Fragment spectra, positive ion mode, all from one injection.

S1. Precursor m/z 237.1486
strong (>30%): 159.117 [C12H15+ (C2H6O3 lost)] 205.122 [C13H17O2+ (CH4O lost)]
medium (5-30%): 177.127 [C12H17O+ (C2H4O2 lost)] 237.149 [C14H21O3+ precursor]
weak (<5%): 121.101 131.086 133.101 177.091 219.138
Annotation: Likely formula C14H20O3 ([M+H]+, ion C14H21O3+). (p = 0.94). It comes off at 8.7 min.

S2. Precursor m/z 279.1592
strong (>30%): 149.023 [C8H5O3+] 155.107 [C9H15O2+] 219.138 [C14H19O2+ (C2H4O2 lost)] 247.133 [C15H19O3+ (CH4O lost)] 279.159 [C16H23O4+ precursor]
medium (5-30%): 97.065 [C6H9O+] 107.086 [C8H11+] 113.096 [C7H13O+] 119.085 [C9H11+] 121.101 [C9H13+] 131.086 [C10H11+] 135.080 [C9H11O+] 145.101 [C11H13+] 159.117 [C12H15+] 163.075 [C10H11O2+] 173.096 [C12H13O+] 173.133 [C13H17+] 177.091 [C11H13O2+] 187.112 [C13H15O+ (C3H8O3 lost)] 201.091 [C13H13O2+ (C3H10O2 lost)] 201.127 [C14H17O+ (C2H6O3 lost)] 205.086 [C12H13O3+ (C4H10O lost)] 205.123 [C13H17O2+ (C3H6O2 lost)] 219.103 229.122 [C15H17O2+ (CH6O2 lost)] 233.154 [C15H21O2+ (CH2O2 lost)] 247.096 261.149 [C16H21O3+ (H2O lost)]
Annotation: The ion is C16H23O4+. (p = 1.00). It comes off at 8.6 min.

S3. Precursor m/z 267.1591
strong (>30%): 207.138 [C13H19O2+ (C2H4O2 lost)] 235.133 [C14H19O3+ (CH4O lost)]
medium (5-30%): 105.070 [C8H9+] 107.086 [C8H11+] 119.086 [C9H11+] 121.065 [C8H9O+] 123.044 [C7H7O2+] 133.101 [C10H13+] 147.081 [C10H11O+] 147.117 [C11H15+] 161.096 [C11H13O+] 161.133 [C12H17+] 165.091 [C10H13O2+] 171.117 [C13H15+ (C2H8O4 lost)] 175.112 [C12H15O+ (C3H8O3 lost)] 183.102 [C10H15O3+ (C5H8O lost)] 189.128 [C13H17O+ (C2H6O3 lost)] 207.103 217.123 [C14H17O2+ (CH6O2 lost)] 235.098 249.148 [C15H21O3+ (H2O lost)] 253.144 [C14H21O4+ (CH2 lost)] 267.158 [C15H23O4+ precursor]
weak (<5%): 109.101 121.101 [C9H13+] 175.075 193.122 [C12H17O2+ (C3H6O2 lost)] 199.112 [C14H15O+ (CH8O3 lost)]
Annotation: The ion is C15H23O4+. (p = 1.00). It comes off at 8.5 min.

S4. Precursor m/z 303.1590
strong (>30%): 245.117 [C15H17O3+ (C3H6O lost)] 303.159 [C18H23O4+ precursor]
medium (5-30%): 83.086 [C6H11+] 105.070 [C8H9+] 107.086 [C8H11+] 111.044 [C6H7O2+] 125.096 [C8H13O+] 143.086 [C11H11+] 145.101 [C11H13+] 151.075 [C9H11O2+] 157.101 [C12H13+] 161.060 [C10H9O2+] 161.096 [C11H13O+] 165.091 [C10H13O2+] 175.112 [C12H15O+] 177.055 [C10H9O3+] 187.075 [C12H11O2+] 197.133 [C15H17+] 201.091 [C13H13O2+] 202.099 [C13H14O2+•] 203.107 [C13H15O2+] 225.127 [C16H17O+ (C2H6O3 lost)] 227.107 [C15H15O2+ (C3H8O2 lost)] 243.138 [C16H19O2+ (C2H4O2 lost)] 257.153 [C17H21O2+ (CH2O2 lost)] 261.149 [C16H21O3+ (C2H2O lost)] 271.132 [C17H19O3+ (CH4O lost)] 285.149 [C18H21O3+ (H2O lost)]
Annotation: The ion is C18H23O4+. (p = 1.00). It comes off at 8.6 min.

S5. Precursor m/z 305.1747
strong (>30%): 163.075 [C10H11O2+] 287.164 [C18H23O3+ (H2O lost)] 305.175 [C18H25O4+ precursor]
medium (5-30%): 99.044 [C5H7O2+] 107.086 [C8H11+] 121.101 [C9H13+] 125.096 [C8H13O+] 145.101 [C11H13+] 149.096 [C10H13O+] 151.111 [C10H15O+] 157.101 [C12H13+] 159.117 [C12H15+] 161.096 [C11H13O+] 171.117 [C13H15+] 185.096 [C13H13O+] 185.132 [C14H17+] 199.112 [C14H15O+] 203.106 [C13H15O2+] 213.091 227.107 [C15H15O2+ (C3H10O2 lost)] 227.142 [C16H19O+ (C2H6O3 lost)] 231.102 [C14H15O3+ (C4H10O lost)] 245.117 [C15H17O3+ (C3H8O lost)] 245.154 [C16H21O2+ (C2H4O2 lost)] 247.133 [C15H19O3+ (C3H6O lost)] 259.170 [C17H23O2+ (CH2O2 lost)] 269.154 [C18H21O2+ (2 H2O lost)] 273.113
Annotation: The ion is C18H25O4+. (p = 1.00). It comes off at 8.6 min.

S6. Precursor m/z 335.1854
strong (>30%): 114.091 131.118 303.159 [C18H23O4+ (CH4O lost)] 335.185 [C19H27O5+ precursor]
medium (5-30%): 81.070 [C6H9+] 95.086 [C7H11+] 97.028 [C5H5O2+] 107.086 [C8H11+] 109.101 [C8H13+] 119.086 [C9H11+] 121.101 [C9H13+] 137.133 [C10H17+] 145.101 [C11H13+] 157.101 [C12H13+] 173.133 [C13H17+] 177.091 [C11H13O2+] 197.133 [C15H17+] 215.108 [C14H15O2+] 215.143 [C15H19O+] 219.102 [C13H15O3+] 233.117 [C14H17O3+] 243.138 [C16H19O2+ (C3H8O3 lost)] 247.097 [C14H15O4+ (C5H12O lost)] 257.154 [C17H21O2+ (C2H6O3 lost)] 275.164 [C17H23O3+ (C2H4O2 lost)] 285.148 [C18H21O3+ (CH6O2 lost)] 317.174 [C19H25O4+ (H2O lost)] 318.178
Annotation: The ion is C19H27O5+. (p = 0.99). It comes off at 8.5 min.

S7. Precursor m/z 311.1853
strong (>30%): 109.065 [C7H9O+] 135.044 [C8H7O2+] 149.096 [C10H13O+] 153.055 [C8H9O3+] 165.091 [C10H13O2+] 173.096 177.091 [C11H13O2+] 191.107 [C12H15O2+] 209.117 [C12H17O3+] 219.102 225.111 [C12H17O4+ (C5H10O lost)] 237.112 [C13H17O4+ (C4H10O lost)] 255.123 [C13H19O5+ (C4H8 lost)] 261.148 [C16H21O3+ (CH6O2 lost)] 293.175 [C17H25O4+ (H2O lost)]
medium (5-30%): 95.086 [C7H11+] 119.086 [C9H11+] 121.101 [C9H13+] 123.080 [C8H11O+] 145.101 [C11H13+] 163.112 [C11H15O+] 193.086 [C11H13O3+] 205.086 233.117 [C14H17O3+ (C3H10O2 lost)] 233.153 [C15H21O2+ (C2H6O3 lost)] 243.138 [C16H19O2+ (CH8O3 lost)] 251.126 275.165 [C17H23O3+ (2 H2O lost)]
Annotation: The ion is C17H27O5+. (p = 0.99). It comes off at 8.6 min.

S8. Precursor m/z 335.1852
strong (>30%): 97.028 [C5H5O2+] 233.117 [C14H17O3+] 303.159 [C18H23O4+ (CH4O lost)] 335.184 [C19H27O5+ precursor]
medium (5-30%): 95.086 [C7H11+] 105.070 [C8H9+] 107.086 [C8H11+] 119.086 [C9H11+] 121.101 [C9H13+] 123.080 [C8H11O+] 129.055 [C6H9O3+] 145.101 [C11H13+] 149.060 [C9H9O2+] 157.101 [C12H13+] 171.117 [C13H15+] 173.096 [C12H13O+] 187.112 [C13H15O+] 197.133 [C15H17+] 205.123 [C13H17O2+] 219.101 [C13H15O3+] 229.123 [C15H17O2+] 229.159 [C16H21O+] 243.138 [C16H19O2+ (C3H8O3 lost)] 257.154 [C17H21O2+ (C2H6O3 lost)] 271.169 [C18H23O2+ (CH2O2 + H2O lost)] 275.164 [C17H23O3+ (C2H4O2 lost)] 285.148 [C18H21O3+ (CH6O2 lost)] 317.174 [C19H25O4+ (H2O lost)]
Annotation: The ion is C19H27O5+. (p = 1.00). It comes off at 8.6 min.

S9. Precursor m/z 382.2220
strong (>30%): 145.086 [C7H13O3+] 269.154 [C18H21O2+] 287.164 [C18H23O3+ (C2H9NO3 lost)] 301.180 [C19H25O3+ (CH7NO3 lost)] 305.175 [C18H25O4+ (C2H7NO2 lost)] 315.159 [C19H23O4+ (CH9NO2 lost)] 319.190 [C19H27O4+ (CH5NO2 lost)] 329.174 [C20H25O4+ (2 H2O + NH3 lost)] 333.133 333.170 [C19H25O5+ (CH7NO lost)] 347.185 [C20H27O5+ (H2O + NH3 lost)] 365.158 365.196 [C20H29O6+ (NH3 lost)]
medium (5-30%): 133.101 [C10H13+] 171.117 [C13H15+] 217.122 [C14H17O2+] 227.143 245.118 245.154 [C16H21O2+] 259.169 [C17H23O2+] 273.114 273.148 [C17H21O3+] 273.185 [C18H25O2+] 287.128 [C17H19O4+ (C3H13NO2 lost)] 297.149 [C19H21O3+ (CH11NO3 lost)] 305.138 [C17H21O5+ (C3H11NO lost)] 347.147 382.227 [C20H32NO6+ precursor]
Annotation: Likely formula C20H28O6 ([M+NH4]+, ion C20H32NO6+). (p = 0.98). It comes off at 8.6 min.

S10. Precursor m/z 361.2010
strong (>30%): 127.039 [C6H7O3+] 329.175 [C20H25O4+ (CH4O lost)] 361.201 [C21H29O5+ precursor]
medium (5-30%): 99.044 [C5H7O2+] 119.086 [C9H11+] 121.101 [C9H13+] 133.101 [C10H13+] 145.101 [C11H13+] 147.080 [C10H11O+] 157.101 [C12H13+] 159.117 [C12H15+] 171.117 [C13H15+] 173.096 [C12H13O+] 187.112 [C13H15O+] 199.112 [C14H15O+] 203.107 [C13H15O2+] 227.107 [C15H15O2+] 241.122 [C16H17O2+] 269.118 269.154 [C18H21O2+ (C3H8O3 lost)] 273.112 [C16H17O4+ (C5H12O lost)] 283.133 [C18H19O3+ (C3H10O2 lost)] 283.169 [C19H23O2+ (C2H6O3 lost)] 301.145 [C18H21O4+ (C3H8O lost)] 301.180 [C19H25O3+ (C2H4O2 lost)] 311.164 [C20H23O3+ (CH6O2 lost)] 329.138 343.191 [C21H27O4+ (H2O lost)]
Annotation: The ion is C21H29O5+. (p = 1.00). It comes off at 8.6 min.

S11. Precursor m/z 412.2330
strong (>30%): 107.086 [C8H11+] 145.101 [C11H13+] 229.123 243.138 257.117 257.154 267.138 [C18H19O2+] 275.128 285.112 285.148 [C18H21O3+] 289.143 299.164 [C19H23O3+] 303.122 303.159 [C18H23O4+] 317.138 [C18H21O5+ (C3H13NO2 lost)] 317.175 [C19H25O4+ (C2H9NO3 lost)] 327.159 [C20H23O4+ (CH11NO3 lost)] 335.148 [C18H23O6+ (C3H11NO lost)] 335.186 [C19H27O5+ (C2H7NO2 lost)] 345.169 [C20H25O5+ (CH9NO2 lost)] 349.201 [C20H29O5+ (CH5NO2 lost)] 359.185 [C21H27O5+ (2 H2O + NH3 lost)] 363.143 363.180 [C20H27O6+ (CH7NO lost)] 377.158 377.196 [C21H29O6+ (H2O + NH3 lost)] 395.161 395.213
Annotation: Likely formula C21H30O7 ([M+NH4]+, ion C21H34NO7+). (p = 0.99). It comes off at 8.5 min.

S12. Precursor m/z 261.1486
strong (>30%): 187.112 [C13H15O+ (C3H6O2 lost)] 261.149 [C16H21O3+ precursor]
medium (5-30%): 161.096 [C11H13O+] 201.127 [C14H17O+ (C2H4O2 lost)]
weak (<5%): 109.101 119.086 145.065 145.101 [C11H13+] 159.081 [C11H11O+] 159.117 [C12H15+] 169.101 173.096 [C12H13O+ (C4H8O2 lost)] 173.133 [C13H17+ (C3H4O3 lost)] 183.117 [C14H15+ (C2H6O3 lost)] 187.077 201.091 [C13H13O2+ (C3H8O lost)] 229.122 [C15H17O2+ (CH4O lost)] 243.138 [C16H19O2+ (H2O lost)]
Annotation: The ion is C16H21O3+. (p = 1.00). It comes off at 8.5 min.

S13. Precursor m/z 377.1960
strong (>30%): 81.070 [C6H9+] 95.085 [C7H11+] 105.070 [C8H9+] 107.086 [C8H11+] 121.101 [C9H13+] 133.101 [C10H13+] 159.081 [C11H11O+] 161.096 [C11H13O+] 171.117 [C13H15+] 173.096 [C12H13O+] 175.112 [C12H15O+] 239.143 [C17H19O+] 257.153 [C17H21O2+] 267.138 [C18H19O2+] 271.169 [C18H23O2+] 274.193 [C18H26O2+•] 281.153 [C19H21O2+ (C2H8O4 lost)] 285.149 [C18H21O3+ (C3H8O3 lost)] 299.164 [C19H23O3+ (C2H6O3 lost)] 313.179 [C20H25O3+ (CH2O2 + H2O lost)] 317.175 [C19H25O4+ (C2H4O2 lost)] 327.159 [C20H23O4+ (CH6O2 lost)] 331.190 [C20H27O4+ (CH2O2 lost)] 342.137 345.170 [C20H25O5+ (CH4O lost)] 359.185 [C21H27O5+ (H2O lost)] 360.188 377.195 [C21H29O6+ precursor]
Annotation: The ion is C21H29O6+. (p = 1.00). It comes off at 8.5 min.

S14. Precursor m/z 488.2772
strong (>30%): 104.107 [C5H14NO+] 184.073 [C5H15NO4P+]
medium (5-30%): 86.097 [C5H12N+] 125.000 [C2H6O4P+] 470.267 [C24H41NO6P+ (H2O lost)]
weak (<5%): 109.065 391.342
Annotation: Fragments are those of a lysophosphatidylcholine. Mass fits LPC 16:4, C24H42NO7P, as [M+H]+. It comes off at 8.5 min.

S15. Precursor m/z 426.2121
strong (>30%): 109.065 [C7H9O+] 131.071 [C6H11O3+] 145.086 [C7H13O3+] 229.123 [C15H17O2+] 243.139 [C16H19O2+] 257.154 [C17H21O2+] 271.133 285.148 [C18H21O3+] 299.128 [C18H19O4+] 299.164 [C19H23O3+] 303.159 [C18H23O4+] 313.143 [C19H21O4+] 313.179 [C20H25O3+] 317.138 [C18H21O5+] 331.154 [C19H23O5+ (C2H9NO3 lost)] 331.191 [C20H27O4+ (CH5NO4 lost)] 341.175 345.170 [C20H25O5+ (CH7NO3 lost)] 349.165 [C19H25O6+ (C2H7NO2 lost)] 359.148 [C20H23O6+ (CH9NO2 lost)] 359.186 363.179 [C20H27O6+ (CH5NO2 lost)] 373.202 377.159 [C20H25O7+ (CH7NO lost)] 377.197 391.174 391.213 409.182
Annotation: Likely formula C21H28O8 ([M+NH4]+, ion C21H32NO8+). (p = 0.97). It comes off at 8.6 min.

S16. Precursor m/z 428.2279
strong (>30%): 107.086 [C8H11+] 109.065 [C7H9O+] 133.101 [C10H13+] 199.112 [C14H15O+] 227.108 241.124 245.117 255.138 259.132 273.148 287.128 287.164 [C18H23O3+] 301.143 [C18H21O4+] 305.138 315.159 [C19H23O4+] 319.154 [C18H23O5+] 329.139 [C19H21O5+ (C2H13NO3 lost)] 333.170 [C19H25O5+ (C2H9NO3 lost)] 343.153 [C20H23O5+ (CH11NO3 lost)] 347.149 [C19H23O6+ (C2H11NO2 lost)] 351.140 351.182 361.165 [C20H25O6+ (CH9NO2 lost)] 375.179 [C21H27O6+ (2 H2O + NH3 lost)] 379.137 379.175 [C20H27O7+ (CH7NO lost)] 393.191 [C21H29O7+ (H2O + NH3 lost)] 411.208
Annotation: Likely formula C21H30O8 ([M+NH4]+, ion C21H34NO8+). (p = 0.95). It comes off at 8.5 min.

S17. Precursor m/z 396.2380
strong (>30%): 347.186 [C20H27O5+ (CH7NO lost)]
medium (5-30%): 121.101 [C9H13+] 159.117 [C12H15+] 161.132 [C12H17+] 201.127 [C14H17O+] 205.122 [C13H17O2+] 221.154 [C14H21O2+] 229.123 241.159 245.154 [C16H21O2+] 247.133 [C15H19O3+] 259.169 [C17H23O2+] 269.153 [C18H21O2+] 283.169 [C19H23O2+] 287.164 [C18H23O3+] 301.143 [C18H21O4+ (C3H13NO2 lost)] 301.180 [C19H25O3+ (C2H9NO3 lost)] 305.175 [C18H25O4+ (C3H9NO2 lost)] 319.154 [C18H23O5+ (C3H11NO lost)] 329.138 329.175 [C20H25O4+ (CH9NO2 lost)] 333.169 [C19H25O5+ (C2H9NO lost)] 343.191 [C21H27O4+ (2 H2O + NH3 lost)] 347.149 361.163 361.201 [C21H29O5+ (H2O + NH3 lost)] 379.174 379.213
Annotation: Likely formula C21H30O6 ([M+NH4]+, ion C21H34NO6+). (p = 0.97). It comes off at 8.5 min.

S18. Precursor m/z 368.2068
strong (>30%): 155.107 [C9H15O2+] 231.138 [C15H19O2+] 245.154 [C16H21O2+] 255.138 [C17H19O2+] 259.133 [C16H19O3+] 273.149 [C17H21O3+ (C2H9NO3 lost)] 287.164 [C18H23O3+ (CH7NO3 lost)] 291.159 [C17H23O4+ (C2H7NO2 lost)] 301.144 [C18H21O4+ (CH9NO2 lost)] 305.175 [C18H25O4+ (CH5NO2 lost)] 319.154 [C18H23O5+ (CH7NO lost)] 333.169 [C19H25O5+ (H2O + NH3 lost)] 333.206 351.180 [C19H27O6+ (NH3 lost)]
medium (5-30%): 107.086 [C8H11+] 119.086 [C9H11+] 133.101 [C10H13+] 145.101 [C11H13+] 171.116 [C13H15+] 185.132 [C14H17+] 213.128 227.143 [C16H19O+] 259.169 [C17H23O2+] 291.123 [C16H19O5+ (C3H11NO lost)] 315.159 [C19H23O4+ (2 H2O + NH3 lost)] 315.196 319.117 351.142
Annotation: Likely formula C19H26O6 ([M+NH4]+, ion C19H30NO6+). (p = 0.98). It comes off at 8.5 min.

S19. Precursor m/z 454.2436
strong (>30%): 93.070 [C7H9+] 95.049 [C6H7O+] 95.086 [C7H11+] 107.086 [C8H11+] 109.065 [C7H9O+] 109.101 [C8H13+] 119.085 [C9H11+] 121.101 [C9H13+] 133.101 [C10H13+] 177.091 [C11H13O2+] 187.112 [C13H15O+] 271.133 285.149 299.128 299.164 327.160 [C20H23O4+] 341.175 [C21H25O4+] 345.132 345.170 [C20H25O5+] 359.186 [C21H27O5+ (C2H9NO3 lost)] 369.169 [C22H25O5+ (CH11NO3 lost)] 373.163 387.181 [C22H27O6+ (CH9NO2 lost)] 401.193 405.151 405.195 419.208 437.225
Annotation: Likely formula C23H32O8 ([M+NH4]+, ion C23H36NO8+). Class: Prenol lipids. (p = 0.97). It comes off at 8.7 min.

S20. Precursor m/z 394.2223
strong (>30%): 345.170 [C20H25O5+ (CH7NO lost)] 359.185 [C21H27O5+ (H2O + NH3 lost)] 377.196 [C21H29O6+ (NH3 lost)]
medium (5-30%): 107.085 [C8H11+] 109.065 [C7H9O+] 119.086 [C9H11+] 127.075 [C7H11O2+] 133.101 [C10H13+] 145.101 [C11H13+] 159.117 [C12H15+] 171.117 [C13H15+] 233.117 [C14H17O3+] 239.143 257.154 [C17H21O2+] 271.169 [C18H23O2+] 281.154 [C19H21O2+] 285.149 [C18H21O3+] 285.184 [C19H25O2+] 299.128 [C18H19O4+ (C3H13NO2 lost)] 299.164 [C19H23O3+ (C2H9NO3 lost)] 313.180 [C20H25O3+ (CH7NO3 lost)] 317.138 [C18H21O5+ (C3H11NO lost)] 317.175 [C19H25O4+ (C2H7NO2 lost)] 327.159 [C20H23O4+ (CH9NO2 lost)] 331.191 [C20H27O4+ (CH5NO2 lost)] 341.175 [C21H25O4+ (2 H2O + NH3 lost)] 345.132 377.158
Annotation: Likely formula C21H28O6 ([M+NH4]+, ion C21H32NO6+). (p = 0.96). It comes off at 8.5 min.

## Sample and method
Source given for the study: Ocean Environmental Samples
Mass spectrometer: Q Exactive
Study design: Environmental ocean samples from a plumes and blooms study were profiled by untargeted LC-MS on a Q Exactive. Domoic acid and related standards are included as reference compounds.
Sample metadata: method: Q Exactive LC-MS
Study: 220420 PlumesBlooms EnvMetabOrbi
Tags: Ocean
